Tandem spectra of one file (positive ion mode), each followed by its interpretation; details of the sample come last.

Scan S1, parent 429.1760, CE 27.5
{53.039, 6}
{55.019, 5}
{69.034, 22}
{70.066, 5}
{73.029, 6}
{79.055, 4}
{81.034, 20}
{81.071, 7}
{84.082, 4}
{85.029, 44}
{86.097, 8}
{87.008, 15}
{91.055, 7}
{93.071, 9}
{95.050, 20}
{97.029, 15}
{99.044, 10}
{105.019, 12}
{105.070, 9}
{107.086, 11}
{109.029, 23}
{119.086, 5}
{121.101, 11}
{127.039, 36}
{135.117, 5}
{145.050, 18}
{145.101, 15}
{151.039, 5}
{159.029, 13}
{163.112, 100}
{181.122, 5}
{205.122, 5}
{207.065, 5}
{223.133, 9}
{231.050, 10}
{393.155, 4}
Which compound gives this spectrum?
Likely formula C20H28O10 ([M+H]+, ion C20H29O10+).
Annotated peaks: 53.039 C4H5+; 55.019 C3H3O+; 69.034 C4H5O+; 73.029 C3H5O2+; 79.055 C6H7+; 81.034 C5H5O+; 81.071 C6H9+; 85.029 C4H5O2+; 87.008 C3H3O3+; 91.055 C7H7+; 93.071 C7H9+; 95.050 C6H7O+; 97.029 C5H5O2+; 99.044 C5H7O2+; 105.019 C3H5O4+; 105.070 C8H9+; 107.086 C8H11+; 109.029 C6H5O2+; 119.086 C9H11+; 121.101 C9H13+; 127.039 C6H7O3+; 135.117 C10H15+; 145.050 C6H9O4+; 145.101 C11H13+; 151.039 C8H7O3+; 159.029 C6H7O5+; 163.112 C11H15O+; 181.122 C11H17O2+; 205.122 C13H17O2+; 207.065 C11H11O4+; 223.133 C13H19O3+; 231.050 C9H11O7+; 393.155 C20H25O8+

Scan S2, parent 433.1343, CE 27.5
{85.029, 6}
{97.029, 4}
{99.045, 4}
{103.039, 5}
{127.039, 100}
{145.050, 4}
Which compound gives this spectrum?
Likely formula C18H24O12 ([M+H]+, ion C18H25O12+).
Candidates for C18H24O12 [M+H]+, with the chance of each: Licoagroside B, Cc1occc(=O)c1OC1OC(COC(=O)CC(C)(O)CC(=O)O)C(O)C(O)C1O: 0.30; none of these: 0.70
Annotated peaks: 85.029 C4H5O2+; 97.029 C5H5O2+; 99.045 C5H7O2+; 103.039 C4H7O3+; 127.039 C6H7O3+

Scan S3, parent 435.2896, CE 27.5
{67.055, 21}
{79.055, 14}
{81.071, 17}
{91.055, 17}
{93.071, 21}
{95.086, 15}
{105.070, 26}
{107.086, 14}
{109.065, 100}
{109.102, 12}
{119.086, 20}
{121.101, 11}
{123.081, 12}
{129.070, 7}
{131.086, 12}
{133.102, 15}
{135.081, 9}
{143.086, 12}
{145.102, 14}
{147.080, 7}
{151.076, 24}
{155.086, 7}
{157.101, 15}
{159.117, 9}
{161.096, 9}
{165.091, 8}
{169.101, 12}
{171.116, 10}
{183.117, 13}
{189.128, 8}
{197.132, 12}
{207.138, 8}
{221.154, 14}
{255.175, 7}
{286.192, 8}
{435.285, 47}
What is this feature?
Ion formula probably C29H39O3+.
Annotated peaks: 67.055 C5H7+; 79.055 C6H7+; 81.071 C6H9+; 91.055 C7H7+; 93.071 C7H9+; 95.086 C7H11+; 105.070 C8H9+; 107.086 C8H11+; 109.065 C7H9O+; 109.102 C8H13+; 119.086 C9H11+; 121.101 C9H13+; 123.081 C8H11O+; 129.070 C10H9+; 131.086 C10H11+; 133.102 C10H13+; 135.081 C9H11O+; 143.086 C11H11+; 145.102 C11H13+; 147.080 C10H11O+; 151.076 C9H11O2+; 155.086 C12H11+; 157.101 C12H13+; 159.117 C12H15+; 161.096 C11H13O+; 165.091 C10H13O2+; 169.101 C13H13+; 171.116 C13H15+; 183.117 C14H15+; 189.128 C13H17O+; 197.132 C15H17+; 207.138 C13H19O2+; 221.154 C14H21O2+; 255.175 C18H23O+; 435.285 C29H39O3+ precursor

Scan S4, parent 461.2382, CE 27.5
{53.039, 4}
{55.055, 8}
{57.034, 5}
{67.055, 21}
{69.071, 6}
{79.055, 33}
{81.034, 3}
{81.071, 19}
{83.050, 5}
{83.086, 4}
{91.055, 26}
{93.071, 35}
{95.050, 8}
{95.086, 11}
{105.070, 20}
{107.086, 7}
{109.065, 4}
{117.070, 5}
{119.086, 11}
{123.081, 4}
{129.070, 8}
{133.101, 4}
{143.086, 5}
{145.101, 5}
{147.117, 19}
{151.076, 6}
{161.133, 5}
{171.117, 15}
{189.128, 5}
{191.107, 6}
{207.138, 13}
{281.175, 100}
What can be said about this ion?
Likely formula C22H36O10 ([M+H]+, ion C22H37O10+).
Annotated peaks: 55.055 C4H7+; 57.034 C3H5O+; 67.055 C5H7+; 69.071 C5H9+; 79.055 C6H7+; 81.071 C6H9+; 83.050 C5H7O+; 83.086 C6H11+; 91.055 C7H7+; 93.071 C7H9+; 95.050 C6H7O+; 95.086 C7H11+; 105.070 C8H9+; 107.086 C8H11+; 117.070 C9H9+; 119.086 C9H11+; 123.081 C8H11O+; 129.070 C10H9+; 133.101 C10H13+; 143.086 C11H11+; 145.101 C11H13+; 147.117 C11H15+; 151.076 C9H11O2+; 161.133 C12H17+; 171.117 C13H15+; 189.128 C13H17O+; 191.107 C12H15O2+; 207.138 C13H19O2+; 281.175 C16H25O4+

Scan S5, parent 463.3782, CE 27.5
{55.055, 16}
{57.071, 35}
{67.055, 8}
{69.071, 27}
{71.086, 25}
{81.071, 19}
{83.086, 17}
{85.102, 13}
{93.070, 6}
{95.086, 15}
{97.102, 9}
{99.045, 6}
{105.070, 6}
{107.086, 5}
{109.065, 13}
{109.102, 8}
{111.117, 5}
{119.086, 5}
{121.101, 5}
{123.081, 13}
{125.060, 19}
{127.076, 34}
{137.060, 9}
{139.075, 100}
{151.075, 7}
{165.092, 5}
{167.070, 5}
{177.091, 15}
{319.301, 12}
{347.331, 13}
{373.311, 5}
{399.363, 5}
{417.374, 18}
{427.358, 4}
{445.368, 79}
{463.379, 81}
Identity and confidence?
Ion formula C29H51O4+; adduct and structure open.
Candidates for C29H50O4 [M+H]+, with the chance of each: CC1=C(C)C(=O)C2(CCC(C)(O)CCCC(C)CCCC(C)CCCC(C)C)OC2(C)C1=O: 0.13; Alpha-Tocospiro A, CC(=O)C1(O)C(C)=C(C)C(=O)C12CCC(C)(CCCC(C)CCCC(C)CCCC(C)C)O2: 0.13; CC1=C(CCC(C)(O)CCCC(C)CCCC(C)CCCC(C)C)C(=O)C2(C)OC2(C)C1=O: 0.10; CC1=C2CCC(C)(CCCC(C)CCCC(C)CCCC(C)C)OC23OC3(C)C(C)(O)C1=O: 0.08; CC1=C(C)C(=O)C2(C)OC(C)(CCCC(C)CCCC(C)CCCC(C)C)CCC2(O)C1=O: 0.07; none of these: 0.49
Annotated peaks: 55.055 C4H7+; 57.071 C4H9+; 67.055 C5H7+; 69.071 C5H9+; 71.086 C5H11+; 81.071 C6H9+; 83.086 C6H11+; 85.102 C6H13+; 93.070 C7H9+; 95.086 C7H11+; 97.102 C7H13+; 99.045 C5H7O2+; 105.070 C8H9+; 107.086 C8H11+; 109.065 C7H9O+; 109.102 C8H13+; 111.117 C8H15+; 119.086 C9H11+; 121.101 C9H13+; 123.081 C8H11O+; 125.060 C7H9O2+; 127.076 C7H11O2+; 137.060 C8H9O2+; 139.075 C8H11O2+; 151.075 C9H11O2+; 165.092 C10H13O2+; 167.070 C9H11O3+; 177.091 C11H13O2+; 319.301 C22H39O+; 347.331 C24H43O+; 373.311 C25H41O2+; 399.363 C28H47O+; 417.374 C28H49O2+; 427.358 C29H47O2+; 445.368 C29H49O3+; 463.379 C29H51O4+ precursor

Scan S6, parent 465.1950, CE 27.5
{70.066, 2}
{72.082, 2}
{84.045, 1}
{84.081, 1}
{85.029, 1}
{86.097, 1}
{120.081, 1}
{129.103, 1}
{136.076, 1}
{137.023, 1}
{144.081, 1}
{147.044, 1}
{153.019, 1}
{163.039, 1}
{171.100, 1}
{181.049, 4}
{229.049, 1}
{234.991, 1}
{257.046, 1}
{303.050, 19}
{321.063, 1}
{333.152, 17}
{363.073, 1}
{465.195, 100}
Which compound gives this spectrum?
No annotation.

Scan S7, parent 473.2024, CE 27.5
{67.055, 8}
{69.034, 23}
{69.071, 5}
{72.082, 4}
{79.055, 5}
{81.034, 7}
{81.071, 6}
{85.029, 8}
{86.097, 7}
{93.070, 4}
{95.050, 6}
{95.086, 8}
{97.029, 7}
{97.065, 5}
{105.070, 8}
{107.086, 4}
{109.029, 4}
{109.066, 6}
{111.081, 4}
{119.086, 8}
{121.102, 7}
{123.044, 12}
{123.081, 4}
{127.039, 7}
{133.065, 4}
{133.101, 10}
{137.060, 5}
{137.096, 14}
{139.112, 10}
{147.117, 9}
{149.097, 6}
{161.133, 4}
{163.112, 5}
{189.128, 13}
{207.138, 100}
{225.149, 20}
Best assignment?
Ion formula C22H33O11+; adduct and structure open.
Annotated peaks: 67.055 C5H7+; 69.034 C4H5O+; 69.071 C5H9+; 79.055 C6H7+; 81.034 C5H5O+; 81.071 C6H9+; 85.029 C4H5O2+; 95.050 C6H7O+; 95.086 C7H11+; 97.029 C5H5O2+; 97.065 C6H9O+; 105.070 C8H9+; 107.086 C8H11+; 109.066 C7H9O+; 119.086 C9H11+; 121.102 C9H13+; 123.044 C7H7O2+; 123.081 C8H11O+; 127.039 C6H7O3+; 133.065 C9H9O+; 133.101 C10H13+; 137.060 C8H9O2+; 137.096 C9H13O+; 139.112 C9H15O+; 147.117 C11H15+; 149.097 C10H13O+; 163.112 C11H15O+; 189.128 C13H17O+; 207.138 C13H19O2+; 225.149 C13H21O3+

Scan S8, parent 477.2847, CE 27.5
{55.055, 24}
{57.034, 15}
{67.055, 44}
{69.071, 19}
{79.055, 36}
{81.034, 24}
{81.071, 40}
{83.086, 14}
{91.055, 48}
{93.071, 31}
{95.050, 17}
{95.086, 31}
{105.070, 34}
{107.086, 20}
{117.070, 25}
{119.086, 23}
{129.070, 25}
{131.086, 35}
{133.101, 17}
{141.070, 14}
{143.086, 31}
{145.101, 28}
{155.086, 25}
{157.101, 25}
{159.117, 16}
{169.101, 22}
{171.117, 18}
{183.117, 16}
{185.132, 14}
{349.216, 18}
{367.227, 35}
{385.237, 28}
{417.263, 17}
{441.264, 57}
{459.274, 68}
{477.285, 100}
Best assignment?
Ion formula C27H41O7+; adduct and structure open.
Annotated peaks: 55.055 C4H7+; 57.034 C3H5O+; 67.055 C5H7+; 69.071 C5H9+; 79.055 C6H7+; 81.034 C5H5O+; 81.071 C6H9+; 83.086 C6H11+; 91.055 C7H7+; 93.071 C7H9+; 95.050 C6H7O+; 95.086 C7H11+; 105.070 C8H9+; 107.086 C8H11+; 117.070 C9H9+; 119.086 C9H11+; 129.070 C10H9+; 131.086 C10H11+; 133.101 C10H13+; 141.070 C11H9+; 143.086 C11H11+; 145.101 C11H13+; 155.086 C12H11+; 157.101 C12H13+; 159.117 C12H15+; 169.101 C13H13+; 171.117 C13H15+; 183.117 C14H15+; 185.132 C14H17+; 367.227 C24H31O3+; 385.237 C24H33O4+; 417.263 C25H37O5+; 441.264 C27H37O5+; 459.274 C27H39O6+; 477.285 C27H41O7+ precursor

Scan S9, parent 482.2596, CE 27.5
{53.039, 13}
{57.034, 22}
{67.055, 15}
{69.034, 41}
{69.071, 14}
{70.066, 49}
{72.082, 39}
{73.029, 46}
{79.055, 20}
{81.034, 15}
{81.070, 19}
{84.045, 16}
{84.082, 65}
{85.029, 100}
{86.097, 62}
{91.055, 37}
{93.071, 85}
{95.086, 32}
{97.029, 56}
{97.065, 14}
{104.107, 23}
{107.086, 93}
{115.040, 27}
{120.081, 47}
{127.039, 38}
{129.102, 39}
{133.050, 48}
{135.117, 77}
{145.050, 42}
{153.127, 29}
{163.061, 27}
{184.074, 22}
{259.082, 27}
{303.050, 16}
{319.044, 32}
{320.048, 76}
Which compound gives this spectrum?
Ion formula C21H40NO11+; adduct and structure open.
Annotated peaks: 53.039 C4H5+; 57.034 C3H5O+; 67.055 C5H7+; 69.034 C4H5O+; 69.071 C5H9+; 73.029 C3H5O2+; 79.055 C6H7+; 81.034 C5H5O+; 81.070 C6H9+; 85.029 C4H5O2+; 91.055 C7H7+; 93.071 C7H9+; 95.086 C7H11+; 97.029 C5H5O2+; 97.065 C6H9O+; 107.086 C8H11+; 115.040 C5H7O3+; 127.039 C6H7O3+; 133.050 C5H9O4+; 135.117 C10H15+; 145.050 C6H9O4+; 153.127 C10H17O+; 163.061 C6H11O5+; 184.074 C9H12O4+•; 259.082 C11H15O7+

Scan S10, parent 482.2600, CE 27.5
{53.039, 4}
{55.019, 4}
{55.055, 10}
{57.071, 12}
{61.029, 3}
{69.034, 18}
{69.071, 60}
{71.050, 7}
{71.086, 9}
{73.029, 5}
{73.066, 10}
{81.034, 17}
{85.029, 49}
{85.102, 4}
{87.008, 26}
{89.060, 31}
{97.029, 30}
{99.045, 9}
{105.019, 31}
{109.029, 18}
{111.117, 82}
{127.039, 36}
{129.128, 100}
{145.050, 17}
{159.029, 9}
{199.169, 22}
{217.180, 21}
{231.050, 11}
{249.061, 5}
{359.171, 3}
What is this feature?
Likely formula C21H36O11 ([M+NH4]+, ion C21H40NO11+).
Annotated peaks: 53.039 C4H5+; 55.019 C3H3O+; 55.055 C4H7+; 57.071 C4H9+; 69.034 C4H5O+; 69.071 C5H9+; 71.050 C4H7O+; 71.086 C5H11+; 73.029 C3H5O2+; 73.066 C4H9O+; 81.034 C5H5O+; 85.029 C4H5O2+; 87.008 C3H3O3+; 89.060 C4H9O2+; 97.029 C5H5O2+; 99.045 C5H7O2+; 105.019 C3H5O4+; 109.029 C6H5O2+; 111.117 C8H15+; 127.039 C6H7O3+; 129.128 C8H17O+; 145.050 C6H9O4+; 159.029 C6H7O5+; 199.169 C12H23O2+; 217.180 C12H25O3+; 231.050 C9H11O7+; 249.061 C9H13O8+

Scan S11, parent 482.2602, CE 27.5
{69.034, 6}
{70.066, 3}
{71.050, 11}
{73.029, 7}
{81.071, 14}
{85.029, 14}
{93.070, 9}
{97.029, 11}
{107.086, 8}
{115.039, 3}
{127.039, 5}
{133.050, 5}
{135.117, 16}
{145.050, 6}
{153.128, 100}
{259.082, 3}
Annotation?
Likely formula C21H36O11 ([M+NH4]+, ion C21H40NO11+).
Annotated peaks: 69.034 C4H5O+; 71.050 C4H7O+; 73.029 C3H5O2+; 81.071 C6H9+; 85.029 C4H5O2+; 93.070 C7H9+; 97.029 C5H5O2+; 107.086 C8H11+; 127.039 C6H7O3+; 133.050 C5H9O4+; 135.117 C10H15+; 145.050 C6H9O4+; 153.128 C10H17O+

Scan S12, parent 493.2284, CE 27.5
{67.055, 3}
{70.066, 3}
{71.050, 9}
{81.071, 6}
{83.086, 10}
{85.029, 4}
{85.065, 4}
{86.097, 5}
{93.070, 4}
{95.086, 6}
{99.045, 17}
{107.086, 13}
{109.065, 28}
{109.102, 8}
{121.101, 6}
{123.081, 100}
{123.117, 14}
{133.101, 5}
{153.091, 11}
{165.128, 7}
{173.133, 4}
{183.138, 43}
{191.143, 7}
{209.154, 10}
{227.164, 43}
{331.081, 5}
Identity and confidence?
Ion formula probably C22H37O12+.
Annotated peaks: 71.050 C4H7O+; 81.071 C6H9+; 83.086 C6H11+; 85.065 C5H9O+; 95.086 C7H11+; 99.045 C5H7O2+; 107.086 C8H11+; 109.065 C7H9O+; 109.102 C8H13+; 121.101 C9H13+; 123.081 C8H11O+; 123.117 C9H15+; 133.101 C10H13+; 153.091 C9H13O2+; 165.128 C11H17O+; 183.138 C11H19O2+; 191.143 C13H19O+; 209.154 C13H21O2+; 227.164 C13H23O3+

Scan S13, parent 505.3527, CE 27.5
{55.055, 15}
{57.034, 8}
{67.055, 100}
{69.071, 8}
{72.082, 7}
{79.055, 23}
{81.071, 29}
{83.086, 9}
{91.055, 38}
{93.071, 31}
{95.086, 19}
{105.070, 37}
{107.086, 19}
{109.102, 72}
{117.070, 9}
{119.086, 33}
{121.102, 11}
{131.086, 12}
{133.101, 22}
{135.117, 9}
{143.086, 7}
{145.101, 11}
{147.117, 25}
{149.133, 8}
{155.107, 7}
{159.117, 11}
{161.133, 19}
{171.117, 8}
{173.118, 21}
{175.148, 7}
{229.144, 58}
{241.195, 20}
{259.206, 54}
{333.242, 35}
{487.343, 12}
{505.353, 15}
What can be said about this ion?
Ion formula C30H49O6+; adduct and structure open.
Annotated peaks: 55.055 C4H7+; 57.034 C3H5O+; 67.055 C5H7+; 69.071 C5H9+; 79.055 C6H7+; 81.071 C6H9+; 83.086 C6H11+; 91.055 C7H7+; 93.071 C7H9+; 95.086 C7H11+; 105.070 C8H9+; 107.086 C8H11+; 109.102 C8H13+; 117.070 C9H9+; 119.086 C9H11+; 121.102 C9H13+; 131.086 C10H11+; 133.101 C10H13+; 135.117 C10H15+; 143.086 C11H11+; 145.101 C11H13+; 147.117 C11H15+; 149.133 C11H17+; 155.107 C9H15O2+; 159.117 C12H15+; 161.133 C12H17+; 171.117 C13H15+; 173.118 C9H17O3+; 175.148 C13H19+; 229.144 C12H21O4+; 241.195 C18H25+; 259.206 C18H27O+; 333.242 C21H33O3+; 487.343 C30H47O5+; 505.353 C30H49O6+ precursor

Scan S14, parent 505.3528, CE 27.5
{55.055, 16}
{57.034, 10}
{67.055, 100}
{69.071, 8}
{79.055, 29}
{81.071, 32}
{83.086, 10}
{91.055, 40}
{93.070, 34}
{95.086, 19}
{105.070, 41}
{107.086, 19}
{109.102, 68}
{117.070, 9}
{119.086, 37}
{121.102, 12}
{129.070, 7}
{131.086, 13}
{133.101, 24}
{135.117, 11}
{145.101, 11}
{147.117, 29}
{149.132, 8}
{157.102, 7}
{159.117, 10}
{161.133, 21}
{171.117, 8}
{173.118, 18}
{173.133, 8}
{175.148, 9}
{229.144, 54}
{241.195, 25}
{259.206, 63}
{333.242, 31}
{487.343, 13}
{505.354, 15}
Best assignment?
Ion formula C30H49O6+; adduct and structure open.
Annotated peaks: 55.055 C4H7+; 57.034 C3H5O+; 67.055 C5H7+; 69.071 C5H9+; 79.055 C6H7+; 81.071 C6H9+; 83.086 C6H11+; 91.055 C7H7+; 93.070 C7H9+; 95.086 C7H11+; 105.070 C8H9+; 107.086 C8H11+; 109.102 C8H13+; 117.070 C9H9+; 119.086 C9H11+; 121.102 C9H13+; 129.070 C10H9+; 131.086 C10H11+; 133.101 C10H13+; 135.117 C10H15+; 145.101 C11H13+; 147.117 C11H15+; 149.132 C11H17+; 157.102 C12H13+; 159.117 C12H15+; 161.133 C12H17+; 171.117 C13H15+; 173.118 C9H17O3+; 173.133 C13H17+; 175.148 C13H19+; 229.144 C12H21O4+; 241.195 C18H25+; 259.206 C18H27O+; 333.242 C21H33O3+; 487.343 C30H47O5+; 505.354 C30H49O6+ precursor

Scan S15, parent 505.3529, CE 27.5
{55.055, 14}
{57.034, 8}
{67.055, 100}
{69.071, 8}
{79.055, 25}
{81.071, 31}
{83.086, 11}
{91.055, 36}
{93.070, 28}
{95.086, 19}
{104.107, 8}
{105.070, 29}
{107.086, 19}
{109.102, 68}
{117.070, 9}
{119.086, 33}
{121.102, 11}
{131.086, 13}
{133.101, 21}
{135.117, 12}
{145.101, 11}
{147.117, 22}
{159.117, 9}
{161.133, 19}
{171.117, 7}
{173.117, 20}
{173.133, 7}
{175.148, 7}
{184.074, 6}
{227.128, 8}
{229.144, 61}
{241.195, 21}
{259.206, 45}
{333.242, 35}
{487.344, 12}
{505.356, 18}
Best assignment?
Ion formula C30H49O6+; adduct and structure open.
Annotated peaks: 55.055 C4H7+; 57.034 C3H5O+; 67.055 C5H7+; 69.071 C5H9+; 79.055 C6H7+; 81.071 C6H9+; 83.086 C6H11+; 91.055 C7H7+; 93.070 C7H9+; 95.086 C7H11+; 105.070 C8H9+; 107.086 C8H11+; 109.102 C8H13+; 117.070 C9H9+; 119.086 C9H11+; 121.102 C9H13+; 131.086 C10H11+; 133.101 C10H13+; 135.117 C10H15+; 145.101 C11H13+; 147.117 C11H15+; 159.117 C12H15+; 161.133 C12H17+; 171.117 C13H15+; 173.117 C9H17O3+; 173.133 C13H17+; 175.148 C13H19+; 227.128 C12H19O4+; 229.144 C12H21O4+; 241.195 C18H25+; 259.206 C18H27O+; 333.242 C21H33O3+; 487.344 C30H47O5+; 505.356 C30H49O6+ precursor

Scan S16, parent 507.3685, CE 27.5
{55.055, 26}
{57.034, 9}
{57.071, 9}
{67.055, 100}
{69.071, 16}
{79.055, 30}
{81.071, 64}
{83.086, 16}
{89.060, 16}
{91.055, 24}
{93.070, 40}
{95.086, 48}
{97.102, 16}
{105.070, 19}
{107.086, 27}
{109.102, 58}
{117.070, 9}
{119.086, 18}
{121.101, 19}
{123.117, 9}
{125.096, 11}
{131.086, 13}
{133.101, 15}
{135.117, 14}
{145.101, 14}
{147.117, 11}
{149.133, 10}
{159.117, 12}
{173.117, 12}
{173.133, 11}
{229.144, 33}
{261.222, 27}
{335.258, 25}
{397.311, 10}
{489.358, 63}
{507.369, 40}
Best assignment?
Ion formula C30H51O6+; adduct and structure open.
Annotated peaks: 55.055 C4H7+; 57.034 C3H5O+; 57.071 C4H9+; 67.055 C5H7+; 69.071 C5H9+; 79.055 C6H7+; 81.071 C6H9+; 83.086 C6H11+; 91.055 C7H7+; 93.070 C7H9+; 95.086 C7H11+; 97.102 C7H13+; 105.070 C8H9+; 107.086 C8H11+; 109.102 C8H13+; 117.070 C9H9+; 119.086 C9H11+; 121.101 C9H13+; 123.117 C9H15+; 125.096 C8H13O+; 131.086 C10H11+; 133.101 C10H13+; 135.117 C10H15+; 145.101 C11H13+; 147.117 C11H15+; 149.133 C11H17+; 159.117 C12H15+; 173.117 C9H17O3+; 173.133 C13H17+; 229.144 C12H21O4+; 261.222 C18H29O+; 335.258 C21H35O3+; 397.311 C27H41O2+; 489.358 C30H49O5+; 507.369 C30H51O6+ precursor

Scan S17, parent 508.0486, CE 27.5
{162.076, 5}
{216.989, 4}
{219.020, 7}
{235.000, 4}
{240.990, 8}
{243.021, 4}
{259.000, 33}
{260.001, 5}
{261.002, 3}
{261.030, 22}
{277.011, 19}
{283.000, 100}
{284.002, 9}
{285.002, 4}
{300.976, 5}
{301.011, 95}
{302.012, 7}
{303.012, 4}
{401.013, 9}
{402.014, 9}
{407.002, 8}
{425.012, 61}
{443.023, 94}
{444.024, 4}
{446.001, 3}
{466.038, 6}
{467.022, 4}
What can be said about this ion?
No annotation.

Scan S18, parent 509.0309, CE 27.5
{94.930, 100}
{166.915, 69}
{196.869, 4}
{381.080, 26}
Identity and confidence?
Unknown.

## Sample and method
Source given for the study: Begonia cucullata
Mass spectrometer: Q Exactive
Dataset: Reference metabolome of Begonia cucullata, several tissues, redundant spectra removed
